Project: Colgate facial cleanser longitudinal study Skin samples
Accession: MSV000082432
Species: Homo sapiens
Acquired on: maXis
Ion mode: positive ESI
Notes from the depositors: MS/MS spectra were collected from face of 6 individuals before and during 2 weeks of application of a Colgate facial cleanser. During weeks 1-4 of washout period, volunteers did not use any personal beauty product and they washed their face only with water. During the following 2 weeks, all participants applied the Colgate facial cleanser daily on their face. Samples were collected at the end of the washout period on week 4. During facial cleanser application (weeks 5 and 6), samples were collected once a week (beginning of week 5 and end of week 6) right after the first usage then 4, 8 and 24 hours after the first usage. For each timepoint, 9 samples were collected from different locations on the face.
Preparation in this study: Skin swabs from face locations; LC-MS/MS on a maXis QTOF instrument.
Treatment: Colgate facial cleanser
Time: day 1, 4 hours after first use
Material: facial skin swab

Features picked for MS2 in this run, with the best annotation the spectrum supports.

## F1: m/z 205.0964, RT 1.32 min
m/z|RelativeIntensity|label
95.051|2.33|
97.990|2.01|
118.064|3.37|C8H8N+ loss of C3H5NO2
132.085|2.08|
144.073|3.65|
146.059|14.34|C9H8NO+ loss of C2H5NO
159.094|7.58|
188.069|100.00|C11H10NO2+ loss of NH3
189.072|13.87|
194.836|2.01|
205.098|39.70|C11H13N2O2+ precursor
Result: Neutral formula C11H12N2O2 ([M+H]+); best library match Tryptophan, SMILES C(c1c[nH]c2ccccc12)C(N)C(=O)O. Ambiguous: O=C(O)CNCc1c[nH]c2ccccc12 fits too.

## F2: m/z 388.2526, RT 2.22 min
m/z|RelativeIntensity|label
89.056|9.46|
123.044|11.58|C7H7O2+
134.093|12.56|
161.137|9.46|
177.113|16.64|C8H17O4+
181.100|10.44|C14H13+
185.080|14.36|C9H13O4+
210.098|9.79|C7H16NO6+
213.124|8.00|
214.108|7.83|
225.071|10.93|
233.061|8.65|
235.027|10.77|
258.099|9.14|
265.129|8.00|
271.174|4.24|
275.167|6.20|
284.137|10.60|
327.195|11.91|
328.206|6.36|
329.118|4.08|
342.142|6.04|
371.226|100.00|C16H35O9+ loss of NH3
372.234|15.17|
373.229|10.77|
386.142|5.55|
388.251|38.99|C16H38NO9+ precursor
Result: The ion is C16H38NO9+. This ion alone may not settle the call.

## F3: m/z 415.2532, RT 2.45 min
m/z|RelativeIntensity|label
89.058|13.31|
98.982|4.39|
132.103|4.12|
133.085|44.36|C6H13O3+
134.090|6.55|
163.096|3.24|C7H15O4+
177.109|24.99|
221.134|14.38|C17H17+
263.153|3.51|
265.092|4.86|
266.167|4.52|
283.178|11.21|
302.213|3.71|
307.173|3.58|
309.205|3.44|
310.196|3.65|
327.200|9.25|C14H31O8+ loss of C4H8O2
341.178|3.17|C14H29O9+ loss of C4H10O
361.114|3.71|
367.106|5.81|
371.053|3.44|
371.229|18.84|C16H35O9+ loss of C2H4O
381.147|4.66|
395.182|3.38|
397.192|3.65|
399.221|3.17|C17H35O10+ loss of CH4
413.271|5.33|
415.256|100.00|C18H39O10+ precursor
Result: The ion is C18H39O10+. May be an in-source fragment.

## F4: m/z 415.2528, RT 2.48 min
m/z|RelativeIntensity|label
89.058|10.74|C4H9O2+
91.060|3.49|
99.044|2.95|C5H7O2+
133.086|40.38|C6H13O3+
134.089|5.58|
135.100|3.49|
175.077|3.49|
177.112|44.80|C8H17O4+
178.118|4.46|
193.095|2.42|
195.123|5.00|C8H19O5+
221.137|13.59|C10H21O5+
228.092|3.11|
229.122|3.33|
235.114|3.60|
240.058|2.47|
247.090|2.36|
265.073|2.63|
265.152|3.87|
283.167|3.81|
313.204|3.38|
327.198|8.65|
367.101|3.11|
371.232|4.67|
386.277|3.06|
397.236|2.63|
399.213|9.72|
415.254|100.00|C18H39O10+ precursor
Result: The ion is C18H39O10+. Likely class: Organooxygen compounds. May be an in-source fragment.

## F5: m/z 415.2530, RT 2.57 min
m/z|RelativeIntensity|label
87.044|0.95|C4H7O2+
89.059|14.58|C4H9O2+
90.061|1.34|
131.070|1.50|C6H11O3+
133.085|38.23|C6H13O3+
134.088|1.90|
177.111|24.04|C8H17O4+
178.115|3.83|
195.123|1.58|C8H19O5+
221.137|9.11|C10H21O5+
222.146|0.79|
239.150|2.53|C10H23O6+
240.155|1.06|
265.161|3.25|
283.170|2.17|
309.188|2.54|C14H29O7+
327.203|4.28|C14H31O8+ loss of C4H8O2
328.211|0.81|
371.228|5.64|C16H35O9+ loss of C2H4O
372.226|0.92|
397.250|1.04|
398.256|1.12|
415.253|100.00|C18H39O10+ precursor
Result: Nonaethylene glycol, C18H38O10, [M+H]+, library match (level 2). SMILES C(COCCOCCOCCOCCOCCO)OCCOCCOCCO

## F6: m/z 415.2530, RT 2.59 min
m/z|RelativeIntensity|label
89.058|15.31|
133.084|53.12|
134.085|1.40|
135.090|1.35|
175.093|2.15|
177.111|36.04|C8H17O4+
179.129|1.26|
195.123|1.81|C8H19O5+
219.118|1.14|
221.136|14.58|C10H21O5+
239.147|1.73|C10H23O6+
265.166|1.70|
283.175|3.46|C12H27O7+
309.183|1.66|
311.206|1.30|
327.200|6.49|C14H31O8+ loss of C4H8O2
371.230|5.81|
397.247|1.57|
415.252|100.00|C18H39O10+ precursor
Result: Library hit: Nonaethylene glycol; C18H38O10; [M+H]+; OCCOCCOCCOCCOCCOCCOCCOCCOCCO.

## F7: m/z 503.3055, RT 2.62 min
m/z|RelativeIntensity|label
89.061|17.90|C4H9O2+
107.075|5.27|
131.073|14.77|
133.085|31.62|C6H13O3+
134.088|8.18|
135.091|3.61|
177.112|43.90|C8H17O4+
205.065|5.69|C15H9O+
221.136|17.82|
239.152|9.71|
261.121|4.99|
263.126|4.44|C15H19O4+
265.166|8.46|C12H25O6+
267.147|3.95|
281.093|3.61|
283.177|20.67|C12H27O7+
286.182|4.23|
303.092|5.48|C9H19O11+
309.207|4.02|
323.115|3.54|
327.205|9.50|
353.206|4.58|
354.240|3.47|
383.209|3.40|
385.093|3.40|
415.264|4.86|
487.269|3.47|
503.305|100.00|C22H47O12+ precursor
Result: The ion is C22H47O12+. May be an in-source fragment.

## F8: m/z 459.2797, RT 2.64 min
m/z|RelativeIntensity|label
87.044|1.73|C4H7O2+
89.059|15.92|C4H9O2+
103.041|2.84|
118.099|1.92|
133.085|37.92|C6H13O3+
134.089|7.54|
147.066|1.45|
175.100|2.97|
177.112|24.38|C8H17O4+
178.110|4.04|
179.131|1.60|
183.075|1.62|
221.140|10.68|C10H21O5+
222.132|1.92|
239.152|2.56|
265.159|4.55|
283.177|4.29|
309.188|3.20|C14H29O7+
319.075|1.54|
327.201|6.67|C14H31O8+
353.221|1.45|
371.224|5.30|C16H35O9+ loss of C4H8O2
415.252|7.26|C18H39O10+ loss of C2H4O
416.250|2.56|
440.134|1.94|
441.267|1.50|C20H41O10+ loss of H2O
443.213|2.88|
459.281|100.00|C20H43O11+ precursor
Result: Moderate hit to decaethylene glycol, OCCOCCOCCOCCOCCOCCOCCOCCOCCOCCO; C20H42O11 as [M+H]+. The formula is firmer than the structure.

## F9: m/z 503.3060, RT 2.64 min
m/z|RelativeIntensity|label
87.043|3.52|C4H7O2+
89.058|11.08|
103.042|2.49|
109.074|3.24|
133.086|36.72|C6H13O3+
161.007|2.63|C5H5O6+
177.111|54.88|C8H17O4+
178.117|7.42|
193.106|2.58|C8H17O5+
221.139|14.14|C10H21O5+
222.136|2.35|
224.157|2.44|
237.142|2.35|
239.146|6.62|
265.129|2.54|C11H21O7+
265.158|10.57|C19H21O+
266.173|4.13|
283.177|2.96|C12H27O7+
295.099|3.15|
309.190|3.81|C14H29O7+
327.200|4.09|C14H31O8+
328.218|3.10|
353.212|4.98|
371.220|2.72|
415.250|7.98|C18H39O10+ loss of C4H8O2
459.275|5.87|
487.241|3.29|
503.304|100.00|C22H47O12+ precursor
Result: The ion is C22H47O12+. Likely class: Organooxygen compounds. May be an in-source fragment.

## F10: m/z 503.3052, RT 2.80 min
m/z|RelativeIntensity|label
87.045|1.69|
89.058|24.90|C4H9O2+
123.025|1.82|
133.086|50.24|C6H13O3+
134.089|2.47|
135.091|1.82|
177.112|45.19|C8H17O4+
178.111|4.69|
179.121|2.52|
182.044|2.06|
195.123|1.93|
221.140|12.48|C10H21O5+
223.157|1.71|
239.146|2.34|
245.151|1.64|
265.163|5.72|C12H25O6+
277.095|2.04|
283.173|5.85|C12H27O7+
309.192|2.12|C14H29O7+
327.200|5.72|C14H31O8+
328.208|2.23|
353.221|1.71|
371.229|2.45|C16H35O9+
397.233|2.41|
415.256|5.01|C18H39O10+ loss of C4H8O2
443.167|1.66|
459.281|7.56|C20H43O11+ loss of C2H4O
503.307|100.00|C22H47O12+ precursor
Result: The ion is C22H47O12+.

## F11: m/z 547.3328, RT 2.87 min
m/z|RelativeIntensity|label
87.042|2.76|
89.058|9.97|C4H9O2+
90.061|1.09|
131.068|1.96|
133.084|39.31|C6H13O3+
134.089|3.35|
175.093|1.91|
177.111|28.98|C8H17O4+
178.113|2.65|
219.120|2.03|
221.137|10.22|C10H21O5+
222.138|1.56|
239.148|1.71|C10H23O6+
265.163|5.17|C12H25O6+
283.175|4.10|C12H27O7+
309.189|4.04|C14H29O7+
311.202|1.03|
327.198|4.02|C14H31O8+
353.214|2.67|C16H33O8+
354.213|1.00|
371.227|2.27|C16H35O9+
397.242|1.93|C18H37O9+
415.250|1.24|
441.267|1.33|
459.275|3.56|
503.302|4.45|C22H47O12+ loss of C2H4O
529.318|1.54|
547.328|100.00|C24H51O13+ precursor
Result: The ion is C24H51O13+.

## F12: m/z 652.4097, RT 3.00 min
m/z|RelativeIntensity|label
86.092|2.90|
87.040|2.07|
89.059|2.13|C4H9O2+
121.066|3.07|
133.085|16.66|C6H13O3+
175.093|2.50|
177.114|14.33|
181.042|4.43|
221.135|2.87|
236.111|2.17|C9H18NO6+
254.157|2.33|
267.147|2.20|
267.182|3.77|C12H27O6+
281.130|1.90|C22H17+
295.083|2.63|
309.121|2.07|
309.171|3.90|
310.175|2.17|
312.206|2.30|
327.210|3.27|C25H27+
337.100|6.20|
366.038|1.93|
371.195|1.93|
459.107|2.03|
635.383|12.47|C28H59O15+ loss of NH3
636.389|11.57|
649.349|3.63|
652.409|100.00|C28H62NO15+ precursor
Result: The ion is C28H62NO15+.

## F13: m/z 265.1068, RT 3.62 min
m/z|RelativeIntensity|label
117.064|6.38|
137.101|7.52|
171.117|5.92|
173.059|25.63|C11H9O2+ loss of C3H8O3
173.096|7.29|C12H13O+ loss of C2H4O4
174.065|4.56|
190.056|4.21|
203.069|9.80|C12H11O3+ loss of C2H6O2
205.085|100.00|C12H13O3+ loss of C2H4O2
206.095|6.26|
207.102|5.47|C12H15O3+ loss of C2H2O2
217.090|22.55|
223.092|7.63|
235.097|9.34|C13H15O4+ loss of CH2O
241.090|8.65|
248.213|5.69|
249.147|7.29|
249.187|4.56|
265.105|24.60|C14H17O5+ precursor
Result: The ion is C14H17O5+.

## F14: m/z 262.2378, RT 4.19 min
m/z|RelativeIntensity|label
118.086|3.81|C5H12NO2+
214.215|11.56|C13H28NO+ loss of CH4O2
216.221|0.78|
226.069|0.60|
244.224|2.11|
262.237|100.00|C14H32NO3+ precursor
Result: The ion is C14H32NO3+.
Structure candidates for C14H31NO3 [M+H]+, most likely first: N,N-bis(2-hydroxyethyl)decan-1-amine oxide, CCCCCCCCCC[N+]([O-])(CCO)CCO (0.17); none of these (0.83)

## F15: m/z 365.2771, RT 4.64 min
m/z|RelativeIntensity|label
121.058|0.77|
125.093|0.62|
126.051|4.34|C4H9NNaO2+
162.989|0.54|
219.103|0.71|
234.182|1.00|C13H25NNaO+
240.230|13.37|C15H30NO+
241.236|2.40|
249.020|0.59|
258.101|0.59|
262.213|12.25|C15H29NNaO+
263.217|2.02|
271.702|1.06|
280.221|0.88|
307.233|0.63|
307.271|18.38|C17H36N2NaO+ loss of C2H2O2
308.276|2.28|
321.300|1.73|
363.203|0.72|
365.276|100.00|C19H38N2NaO3+ precursor
Result: [M+Na]+ of C19H38N2O3: Lauramidopropyl betaine, CCCCCCCCCCCC(=O)NCCC[N+](C)(C)CC(=O)[O-], or an isomer much like it. Likely class: Carboxylic acids and derivatives.
Structure candidates for C19H38N2O3 [M+Na]+, most likely first: Lauramidopropyl betaine, CCCCCCCCCCCC(=O)NCCC[N+](C)(C)CC(=O)[O-] (0.91); none of these (0.09)

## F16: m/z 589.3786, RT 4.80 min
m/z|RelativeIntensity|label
85.101|9.33|C6H13+
99.113|5.36|
111.117|5.81|C8H15+
112.123|2.89|
125.131|11.51|C9H17+
139.148|4.20|C10H19+
165.056|5.62|C9H9O3+
179.069|10.61|C10H11O3+
193.086|21.18|C11H13O3+
194.095|7.79|
195.088|4.39|
195.209|4.35|C14H27+
197.087|5.06|
205.100|3.11|
207.104|32.37|C9H19O3S+
208.109|3.37|
221.120|24.29|C10H21O3S+
222.124|6.71|
235.135|11.51|C11H23O3S+
277.182|100.00|C14H29O3S+
278.184|16.91|
279.184|4.01|
295.190|9.11|C17H27O4+
296.196|6.00|
297.183|3.11|
339.155|6.15|
351.145|6.60|
467.210|2.89|
Result: The ion is C28H61O8S2+.

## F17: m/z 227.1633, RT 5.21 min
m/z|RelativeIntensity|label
93.068|19.80|
135.117|40.62|C10H15+ loss of C3H8O3
153.087|16.72|
153.121|8.19|
177.130|21.84|
195.133|24.91|
209.152|100.00|C13H21O2+ loss of H2O
210.112|6.48|
210.155|22.18|
227.163|22.86|C13H23O3+ precursor
Result: Likely formula C13H22O3 ([M+H]+, ion C13H23O3+).
Structure candidates for C13H22O3 [M+H]+, most likely first: Methyl dihydrojasmonate, CCCCCC1C(=O)CCC1CC(=O)OC (0.37); none of these (0.63)

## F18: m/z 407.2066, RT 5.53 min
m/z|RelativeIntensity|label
113.132|2.09|
177.112|3.66|
275.001|2.05|
327.248|100.00|C17H36NaO4+ loss of SO3
328.252|19.07|
407.204|13.06|C17H36NaO7S+ precursor
Result: Likely formula C17H36O7S ([M+Na]+, ion C17H36NaO7S+).
Structure candidates for C17H36O7S [M+Na]+, most likely first: 2-[2-(2-undecoxyethoxy)ethoxy]ethyl hydrogen sulfate, CCCCCCCCCCCOCCOCCOCCOS(=O)(=O)O (0.46); none of these (0.54)

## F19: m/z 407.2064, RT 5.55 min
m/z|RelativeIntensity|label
327.249|100.00|C17H36NaO4+ loss of SO3
328.251|18.80|
407.205|15.22|C17H36NaO7S+ precursor
Result: Likely formula C17H36O7S ([M+Na]+, ion C17H36NaO7S+).
Structure candidates for C17H36O7S [M+Na]+, most likely first: 2-[2-(2-undecoxyethoxy)ethoxy]ethyl hydrogen sulfate, CCCCCCCCCCCOCCOCCOCCOS(=O)(=O)O (0.45); none of these (0.55)

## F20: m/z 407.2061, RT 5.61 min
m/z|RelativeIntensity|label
327.248|100.00|C17H36NaO4+ loss of SO3
328.254|18.38|
329.258|2.18|
407.202|10.53|
Result: Likely formula C17H36O7S ([M+Na]+, ion C17H36NaO7S+).
Structure candidates for C17H36O7S [M+Na]+, most likely first: 2-[2-(2-undecoxyethoxy)ethoxy]ethyl hydrogen sulfate, CCCCCCCCCCCOCCOCCOCCOS(=O)(=O)O (0.46); none of these (0.54)

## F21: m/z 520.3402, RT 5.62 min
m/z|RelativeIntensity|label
89.058|3.57|
153.091|6.81|C9H13O2+
173.093|5.89|
184.071|100.00|
184.140|3.90|
185.081|10.13|C9H13O4+
192.146|3.24|
200.191|4.15|
238.151|4.32|
239.145|3.40|
245.242|5.31|
255.994|3.65|
293.115|5.23|C12H22O6P+
294.111|3.65|
295.200|5.56|
300.231|4.32|
303.093|6.14|
335.207|3.65|
337.105|4.23|
345.254|3.98|
415.236|4.73|
433.279|5.56|
441.256|4.32|
443.242|3.82|
459.232|3.32|
499.199|4.81|
517.239|6.89|
520.335|59.81|C26H51NO7P+ precursor
Result: The ion is C26H51NO7P+.

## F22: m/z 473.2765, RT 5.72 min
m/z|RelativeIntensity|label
89.057|2.62|
133.085|6.63|C6H13O3+
177.113|2.41|
239.149|14.66|C10H23O6+
240.152|2.38|
243.230|4.01|C15H31O2+
287.258|2.29|
319.137|3.17|
393.320|100.00|C21H45O6+ loss of SO3
394.323|27.20|
395.328|3.08|
473.271|22.94|
Result: Likely formula C21H44O9S ([M+H]+, ion C21H45O9S+). Likely class: Organic sulfuric acids and derivatives.
Structure candidates for C21H44O9S [M+H]+, most likely first: CCCCCCCCCCCOCCOCCOCCOCCOCCOS(=O)(=O)O (in silico) (0.20); none of these (0.80)
